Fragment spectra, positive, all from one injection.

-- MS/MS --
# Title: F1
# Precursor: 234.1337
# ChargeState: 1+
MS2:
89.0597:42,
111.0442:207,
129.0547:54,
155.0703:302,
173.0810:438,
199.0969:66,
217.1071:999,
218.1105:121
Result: Ion formula C10H20NO5+; adduct and structure open. Confidence 1.00. Retention 2.7 min.
Peaks:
- 89.0597 C4H9O2+
- 111.0442 C6H7O2+
- 129.0547 C6H9O3+
- 155.0703 C8H11O3+
- 173.0810 C8H13O4+
- 199.0969 C10H15O4+
- 217.1071 C10H17O5+

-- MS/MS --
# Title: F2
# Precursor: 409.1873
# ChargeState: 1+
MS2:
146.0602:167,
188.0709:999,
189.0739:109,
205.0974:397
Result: Ion formula C22H25N4O4+; adduct and structure open. Confidence 0.99. Retention 1.1 min.
Structure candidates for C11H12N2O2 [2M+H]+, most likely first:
- Tryptophan, NC(Cc1c[nH]c2ccccc12)C(=O)O, p=30%
- not listed, p=70%
Peaks:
- 146.0602 C9H8NO+
- 188.0709 C11H10NO2+
- 205.0974 C11H13N2O2+

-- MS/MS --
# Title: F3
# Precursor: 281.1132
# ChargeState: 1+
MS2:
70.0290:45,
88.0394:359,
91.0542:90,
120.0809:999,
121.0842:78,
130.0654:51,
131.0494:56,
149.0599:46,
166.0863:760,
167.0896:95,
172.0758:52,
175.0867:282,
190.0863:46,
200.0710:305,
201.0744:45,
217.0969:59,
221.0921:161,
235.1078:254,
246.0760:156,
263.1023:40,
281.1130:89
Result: C13H16N2O5, seen as [M+H]+. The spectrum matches Asp-Phe, NC(CC(=O)O)C(=O)NC(Cc1ccccc1)C(=O)O (MSI level 2). Retention 1.1 min.
Peaks:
- 70.0290 C3H4NO+
- 88.0394 C3H6NO2+
- 91.0542 C7H7+ benzyl/tropylium
- 120.0809 C8H10N+ phenylalanine immonium
- 130.0654 C9H8N+
- 131.0494 C9H7O+
- 149.0599 C9H9O2+ from *C(Cc1ccccc1)C(=O)O
- 166.0863 C9H12NO2+ from *NC(Cc1ccccc1)C(=O)O
- 172.0758 C11H10NO+
- 175.0867 C10H11N2O+
- 190.0863 C11H12NO2+
- 200.0710 C12H10NO2+
- 217.0969 C12H13N2O2+
- 221.0921 C11H13N2O3+ from *C(N)C(=O)NC(Cc1ccccc1)C(=O)O
- 235.1078 C12H15N2O3+
- 246.0760 C13H12NO4+
- 263.1023 C13H15N2O4+
- 281.1130 C13H17N2O5+ precursor

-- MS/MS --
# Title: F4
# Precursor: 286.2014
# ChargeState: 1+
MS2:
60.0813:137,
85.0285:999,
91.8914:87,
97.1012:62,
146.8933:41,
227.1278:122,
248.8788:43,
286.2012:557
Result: Fragments are those of a acylcarnitine. Mass fits CAR 8:1, C15H27NO4, as [M+H]+. Retention 3.1 min.
Peaks:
- 60.0813 C3H10N+
- 85.0285 C4H5O2+
- 97.1012 C7H13+
- 227.1278 C12H19O4+
- 286.2012 C15H28NO4+ precursor

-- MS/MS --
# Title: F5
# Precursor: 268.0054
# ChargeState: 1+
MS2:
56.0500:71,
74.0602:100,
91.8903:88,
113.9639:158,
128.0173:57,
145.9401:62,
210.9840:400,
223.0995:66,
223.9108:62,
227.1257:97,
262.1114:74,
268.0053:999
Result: No annotation. Retention 1.1 min.

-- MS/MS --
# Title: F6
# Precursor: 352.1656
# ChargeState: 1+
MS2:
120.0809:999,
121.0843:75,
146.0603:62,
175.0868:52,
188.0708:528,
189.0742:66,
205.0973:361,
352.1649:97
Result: C20H21N3O3, seen as [M+H]+. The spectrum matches H-phe-trp-oh, NC(Cc1ccccc1)C(=O)NC(Cc1c[nH]c2ccccc12)C(=O)O (MSI level 2). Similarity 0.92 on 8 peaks. Retention 2.9 min.
Peaks:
- 120.0809 C8H10N+ phenylalanine immonium
- 146.0603 C9H8NO+
- 175.0868 C10H11N2O+
- 188.0708 C11H10NO2+ from *C(Cc1c[nH]c2ccccc12)C(=O)O
- 205.0973 C11H13N2O2+ from *NC(Cc1c[nH]c2ccccc12)C(=O)O
- 352.1649 C20H22N3O3+ precursor

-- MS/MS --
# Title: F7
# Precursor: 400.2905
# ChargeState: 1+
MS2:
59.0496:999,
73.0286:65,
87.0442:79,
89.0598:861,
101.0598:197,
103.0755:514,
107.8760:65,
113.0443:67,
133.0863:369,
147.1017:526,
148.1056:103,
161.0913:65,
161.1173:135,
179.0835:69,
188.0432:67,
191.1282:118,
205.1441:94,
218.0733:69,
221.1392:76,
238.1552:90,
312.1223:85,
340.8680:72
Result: C18H42NO8+; most likely C18H38O8 as [M+NH4]+. No structure assigned. Confidence 0.96. Retention 3.0 min.
Peaks:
- 59.0496 C3H7O+
- 73.0286 C3H5O2+
- 87.0442 C4H7O2+
- 89.0598 C4H9O2+
- 101.0598 C5H9O2+
- 103.0755 C5H11O2+
- 133.0863 C6H13O3+
- 147.1017 C7H15O3+
- 161.1173 C8H17O3+
- 191.1282 C9H19O4+
- 205.1441 C10H21O4+

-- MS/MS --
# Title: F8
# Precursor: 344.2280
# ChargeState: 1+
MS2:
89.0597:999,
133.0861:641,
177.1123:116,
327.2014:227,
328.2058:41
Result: [M+NH4]+ of C14H30O8: heptaethylene glycol, OCCOCCOCCOCCOCCOCCOCCO. Confidence 0.96. Retention 2.2 min.
Structure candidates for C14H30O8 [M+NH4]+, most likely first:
- heptaethylene glycol, OCCOCCOCCOCCOCCOCCOCCO, p=96%
- not listed, p=4%
Peaks:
- 89.0597 C4H9O2+ from *CCOCCO
- 133.0861 C6H13O3+ from *CCOCCOCCO
- 177.1123 C8H17O4+ from *CCOCCOCCOCCO
- 327.2014 C14H31O8+

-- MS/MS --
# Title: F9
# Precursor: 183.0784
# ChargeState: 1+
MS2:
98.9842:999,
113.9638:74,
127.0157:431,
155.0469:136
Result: [M+H]+ of C6H15O4P: Triethyl phosphate, CCOP(=O)(OCC)OCC. Confidence 0.98. Retention 3.1 min.
Structure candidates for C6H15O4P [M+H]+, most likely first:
- Triethyl phosphate, CCOP(=O)(OCC)OCC, p=98%
- not listed, p=2%
Peaks:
- 98.9842 H4O4P+
- 127.0157 C2H8O4P+
- 155.0469 C4H12O4P+

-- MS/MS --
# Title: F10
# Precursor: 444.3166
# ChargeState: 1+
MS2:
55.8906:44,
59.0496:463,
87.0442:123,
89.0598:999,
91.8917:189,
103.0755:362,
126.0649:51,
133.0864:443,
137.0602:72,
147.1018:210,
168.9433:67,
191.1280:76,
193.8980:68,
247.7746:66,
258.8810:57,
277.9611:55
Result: C20H46NO9+; most likely C20H42O9 as [M+NH4]+. No structure assigned. Class: Organooxygen compounds. Confidence 0.96. Retention 3.1 min.
Peaks:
- 59.0496 C3H7O+
- 87.0442 C4H7O2+
- 89.0598 C4H9O2+
- 103.0755 C5H11O2+
- 133.0864 C6H13O3+
- 137.0602 C8H9O2+
- 147.1018 C7H15O3+
- 191.1280 C9H19O4+

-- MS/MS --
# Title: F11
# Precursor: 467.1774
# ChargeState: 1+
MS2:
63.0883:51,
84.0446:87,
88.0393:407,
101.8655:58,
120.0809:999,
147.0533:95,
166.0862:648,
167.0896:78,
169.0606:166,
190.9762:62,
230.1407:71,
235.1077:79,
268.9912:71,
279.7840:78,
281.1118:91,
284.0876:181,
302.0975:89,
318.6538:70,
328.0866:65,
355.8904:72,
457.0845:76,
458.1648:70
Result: C20H27N4O9+; most likely C20H26N4O9 as [M+H]+. No structure assigned. Confidence 0.95. Retention 1.7 min.
Structure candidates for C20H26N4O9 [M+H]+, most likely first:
- NC(CCC(=O)O)C(=O)NCC(=O)NC(CC(=O)O)C(=O)NC(Cc1ccccc1)C(=O)O (in silico), p=20%
- not listed, p=80%
Peaks:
- 84.0446 C4H6NO+
- 88.0393 C3H6NO2+
- 120.0809 C8H10N+
- 166.0862 C9H12NO2+
- 169.0606 C7H9N2O3+
- 235.1077 C12H15N2O3+
- 284.0876 C11H14N3O6+

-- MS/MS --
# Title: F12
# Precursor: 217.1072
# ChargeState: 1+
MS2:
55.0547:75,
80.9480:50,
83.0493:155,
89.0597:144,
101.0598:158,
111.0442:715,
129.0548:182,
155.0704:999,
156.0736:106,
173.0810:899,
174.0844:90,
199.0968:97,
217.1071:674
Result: Ion formula C10H17O5+; adduct and structure open. Confidence 0.99. Retention 2.7 min.
Peaks:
- 55.0547 C4H7+
- 83.0493 C5H7O+
- 89.0597 C4H9O2+
- 101.0598 C5H9O2+
- 111.0442 C6H7O2+
- 129.0548 C6H9O3+
- 155.0704 C8H11O3+
- 173.0810 C8H13O4+
- 199.0968 C10H15O4+
- 217.1071 C10H17O5+ precursor

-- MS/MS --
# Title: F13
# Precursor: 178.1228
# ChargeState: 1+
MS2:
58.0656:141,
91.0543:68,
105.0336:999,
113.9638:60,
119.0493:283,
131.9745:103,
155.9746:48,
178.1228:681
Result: Ion formula C11H16NO+; adduct and structure open. Confidence 1.00. Retention 1.9 min.
Structure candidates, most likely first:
- trimethyl(phenacyl)azanium, C[N+](C)(C)CC(=O)c1ccccc1 as [M]+, p=30%
- Rebemide, CCN(CC)C(=O)c1ccccc1 as [M+H]+, p=12%
- not listed, p=58%
Peaks:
- 58.0656 C3H8N+
- 91.0543 C7H7+
- 105.0336 C7H5O+
- 119.0493 C8H7O+
- 178.1228 C11H16NO+ precursor

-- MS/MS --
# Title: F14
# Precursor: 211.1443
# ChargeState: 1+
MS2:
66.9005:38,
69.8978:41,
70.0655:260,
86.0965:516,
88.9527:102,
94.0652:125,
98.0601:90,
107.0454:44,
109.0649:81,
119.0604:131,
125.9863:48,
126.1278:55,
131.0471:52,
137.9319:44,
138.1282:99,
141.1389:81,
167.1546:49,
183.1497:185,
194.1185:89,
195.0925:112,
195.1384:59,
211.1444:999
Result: Ion formula C11H19N2O2+; adduct and structure open. Class: Carboxylic acids and derivatives. Confidence 0.99. Retention 2.5 min.
Peaks:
- 70.0655 C4H8N+
- 86.0965 C5H12N+
- 94.0652 C6H8N+
- 98.0601 C5H8NO+
- 109.0649 C7H9O+
- 126.1278 C8H16N+
- 138.1282 C9H16N+
- 141.1389 C8H17N2+
- 167.1546 C10H19N2+
- 183.1497 C10H19N2O+
- 194.1185 C11H16NO2+
- 211.1444 C11H19N2O2+ precursor

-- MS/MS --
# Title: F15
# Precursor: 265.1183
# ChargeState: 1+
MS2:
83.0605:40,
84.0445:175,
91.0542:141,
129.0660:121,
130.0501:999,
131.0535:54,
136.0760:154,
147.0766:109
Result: C13H16N2O4, seen as [M+H]+. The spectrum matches Phenylacetylglutamine, C(CC(=N)O)C(N=C(O)Cc1ccccc1)C(=O)O (MSI level 2). Retention 2.0 min.
Peaks:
- 83.0605 C4H7N2+
- 84.0445 C4H6NO+
- 91.0542 C7H7+ benzyl/tropylium
- 129.0660 C5H9N2O2+
- 130.0501 C5H8NO3+ from *C(CCC(=N)O)C(=O)O
- 136.0760 C8H10NO+ from *N=C(O)Cc1ccccc1
- 147.0766 C5H11N2O3+

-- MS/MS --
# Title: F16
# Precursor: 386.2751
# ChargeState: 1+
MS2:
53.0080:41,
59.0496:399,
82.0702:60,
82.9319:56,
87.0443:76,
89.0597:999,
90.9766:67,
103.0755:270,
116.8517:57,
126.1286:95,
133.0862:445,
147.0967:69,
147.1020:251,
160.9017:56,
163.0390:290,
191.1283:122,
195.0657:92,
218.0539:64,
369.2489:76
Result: C17H40NO8+; most likely C17H36O8 as [M+NH4]+. No structure assigned. Confidence 0.95. Retention 2.8 min.
Peaks:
- 59.0496 C3H7O+
- 87.0443 C4H7O2+
- 89.0597 C4H9O2+
- 103.0755 C5H11O2+
- 133.0862 C6H13O3+
- 147.1020 C7H15O3+
- 191.1283 C9H19O4+
- 369.2489 C17H37O8+

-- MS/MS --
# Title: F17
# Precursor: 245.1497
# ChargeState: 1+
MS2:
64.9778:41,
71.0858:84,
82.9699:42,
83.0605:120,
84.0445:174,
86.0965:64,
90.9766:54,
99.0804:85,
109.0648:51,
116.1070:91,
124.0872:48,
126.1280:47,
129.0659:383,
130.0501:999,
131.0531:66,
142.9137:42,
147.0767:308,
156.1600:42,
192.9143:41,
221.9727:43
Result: C11H20N2O4, [M+H]+, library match (level 2). SMILES CCCCCC(=O)NC(CCC(N)=O)C(=O)O. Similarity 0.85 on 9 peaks. Retention 2.4 min.
Peaks:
- 71.0858 C5H11+ from *CCCCC
- 83.0605 C4H7N2+
- 84.0445 C4H6NO+
- 99.0804 C6H11O+ from *C(=O)CCCCC
- 116.1070 C6H14NO+ from *NC(=O)CCCCC
- 129.0659 C5H9N2O2+
- 130.0501 C5H8NO3+ from *C(CCC(N)=O)C(=O)O
- 147.0767 C5H11N2O3+ from *NC(CCC(N)=O)C(=O)O

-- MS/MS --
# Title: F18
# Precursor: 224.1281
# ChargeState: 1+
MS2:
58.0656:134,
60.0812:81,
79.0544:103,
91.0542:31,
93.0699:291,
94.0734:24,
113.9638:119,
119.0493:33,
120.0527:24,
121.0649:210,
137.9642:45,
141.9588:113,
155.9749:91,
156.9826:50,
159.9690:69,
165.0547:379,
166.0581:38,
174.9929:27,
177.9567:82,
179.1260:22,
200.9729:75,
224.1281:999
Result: Ion formula C12H18NO3+; adduct and structure open. Confidence 1.00. Retention 2.1 min.
Peaks:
- 58.0656 C3H8N+
- 60.0812 C3H10N+
- 79.0544 C6H7+
- 91.0542 C7H7+
- 93.0699 C7H9+
- 119.0493 C8H7O+
- 121.0649 C8H9O+
- 165.0547 C9H9O3+
- 224.1281 C12H18NO3+ precursor

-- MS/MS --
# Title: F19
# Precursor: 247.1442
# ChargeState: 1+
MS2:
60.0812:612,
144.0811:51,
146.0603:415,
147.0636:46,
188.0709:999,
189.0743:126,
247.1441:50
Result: [M+H]+ of Hypaphorine (C14H18N2O2); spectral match. C[N+](C)(C)C(Cc1c[nH]c2ccccc12)C(=O)[O-]. Retention 1.6 min.
Peaks:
- 60.0812 C3H10N+ protonated trimethylamine
- 144.0811 C10H10N+
- 146.0603 C9H8NO+
- 188.0709 C11H10NO2+
- 247.1441 C14H19N2O2+ precursor

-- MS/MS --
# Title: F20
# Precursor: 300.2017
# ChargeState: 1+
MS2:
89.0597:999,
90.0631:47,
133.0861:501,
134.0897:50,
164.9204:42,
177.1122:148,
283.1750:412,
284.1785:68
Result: [M+NH4]+ of C12H26O7: Hexaethylene glycol, OCCOCCOCCOCCOCCOCCO. Class: Organooxygen compounds. Confidence 0.93. Retention 1.9 min.
Structure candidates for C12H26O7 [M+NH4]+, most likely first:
- Hexaethylene glycol, OCCOCCOCCOCCOCCOCCO, p=93%
- not listed, p=7%
Peaks:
- 89.0597 C4H9O2+ from *CCOCCO
- 133.0861 C6H13O3+ from *CCOCCOCCO
- 283.1750 C12H27O7+

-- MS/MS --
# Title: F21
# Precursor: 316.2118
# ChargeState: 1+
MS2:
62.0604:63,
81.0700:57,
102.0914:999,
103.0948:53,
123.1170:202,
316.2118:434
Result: C16H30NO5+; most likely C16H29NO5 as [M+H]+. No structure assigned. Class: Fatty Acyls. Confidence 0.92. Retention 2.2 min.
Structure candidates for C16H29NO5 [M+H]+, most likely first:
- COC(=O)CCC(=O)OCCN1C(C)(C)CC(O)CC1(C)C, p=11%
- CC1(C)CC(OC(=O)CCCC(=O)O)CC(C)(C)N1CCO (in silico), p=3%
- COC(=O)CCC(=O)OC1CC(C)(C)N(CCO)C(C)(C)C1 (in silico), p=3%
- not listed, p=83%
Peaks:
- 62.0604 C2H8NO+
- 81.0700 C6H9+
- 102.0914 C5H12NO+
- 123.1170 C9H15+
- 316.2118 C16H30NO5+ precursor

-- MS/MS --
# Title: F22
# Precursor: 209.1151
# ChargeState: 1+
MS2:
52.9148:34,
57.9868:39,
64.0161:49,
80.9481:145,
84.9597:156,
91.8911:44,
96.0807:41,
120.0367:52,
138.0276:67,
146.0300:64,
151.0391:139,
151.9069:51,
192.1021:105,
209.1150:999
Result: No annotation. Retention 1.6 min.

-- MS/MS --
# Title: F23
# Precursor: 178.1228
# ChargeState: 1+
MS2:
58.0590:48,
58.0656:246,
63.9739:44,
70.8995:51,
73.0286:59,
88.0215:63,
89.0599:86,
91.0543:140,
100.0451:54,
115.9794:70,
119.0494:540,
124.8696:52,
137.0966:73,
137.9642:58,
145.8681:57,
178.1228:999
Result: Ion formula C11H16NO+; adduct and structure open. Confidence 1.00. Retention 2.8 min.
Structure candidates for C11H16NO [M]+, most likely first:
- trimethyl(phenacyl)azanium, C[N+](C)(C)CC(=O)c1ccccc1, p=30%
- (2-formylphenyl)methyl-trimethylazanium, C[N+](C)(C)Cc1ccccc1C=O, p=23%
- (3-formylphenyl)methyl-trimethylazanium, C[N+](C)(C)Cc1cccc(C=O)c1, p=8%
- (4-formylphenyl)methyl-trimethylazanium, C[N+](C)(C)Cc1ccc(C=O)cc1, p=5%
- not listed, p=34%
Peaks:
- 58.0656 C3H8N+
- 91.0543 C7H7+
- 119.0494 C8H7O+
- 137.0966 C9H13O+
- 178.1228 C11H16NO+ precursor

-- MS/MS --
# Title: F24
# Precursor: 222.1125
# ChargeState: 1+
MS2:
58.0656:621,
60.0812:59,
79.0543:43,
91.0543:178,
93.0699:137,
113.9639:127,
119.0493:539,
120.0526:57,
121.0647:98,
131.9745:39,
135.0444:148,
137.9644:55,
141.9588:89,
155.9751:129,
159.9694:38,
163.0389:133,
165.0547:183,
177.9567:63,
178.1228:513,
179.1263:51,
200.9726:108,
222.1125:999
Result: Ion formula C12H16NO3+; adduct and structure open. Confidence 1.00. Retention 1.4 min.
Peaks:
- 58.0656 C3H8N+
- 60.0812 C3H10N+
- 79.0543 C6H7+
- 91.0543 C7H7+
- 93.0699 C7H9+
- 119.0493 C8H7O+
- 121.0647 C8H9O+
- 135.0444 C8H7O2+
- 163.0389 C9H7O3+
- 165.0547 C9H9O3+
- 178.1228 C11H16NO+
- 222.1125 C12H16NO3+ precursor

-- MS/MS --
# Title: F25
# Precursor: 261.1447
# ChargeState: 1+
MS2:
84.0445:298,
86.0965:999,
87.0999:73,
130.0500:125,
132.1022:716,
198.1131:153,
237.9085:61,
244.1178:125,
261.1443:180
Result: Neutral formula C11H20N2O5 ([M+H]+); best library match gamma-Glutamylleucine, SMILES C(N)(CCC(=O)NC(CC(C)C)C(=O)O)C(=O)O. Isomers are not excluded. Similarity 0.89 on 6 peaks. Retention 1.2 min.
Peaks:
- 84.0445 C4H6NO+
- 86.0965 C5H12N+
- 130.0500 C5H8NO3+
- 132.1022 C6H14NO2+
- 198.1131 C10H16NO3+
- 244.1178 C11H18NO5+
- 261.1443 C11H21N2O5+ precursor

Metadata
Species: Homo sapiens
Mass spectrometer: Q Exactive
Study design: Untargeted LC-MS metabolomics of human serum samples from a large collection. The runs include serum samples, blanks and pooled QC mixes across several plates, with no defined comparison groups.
Material: serum
Study: U19 T1000 Serum Untargeted Metabolomics
Keywords: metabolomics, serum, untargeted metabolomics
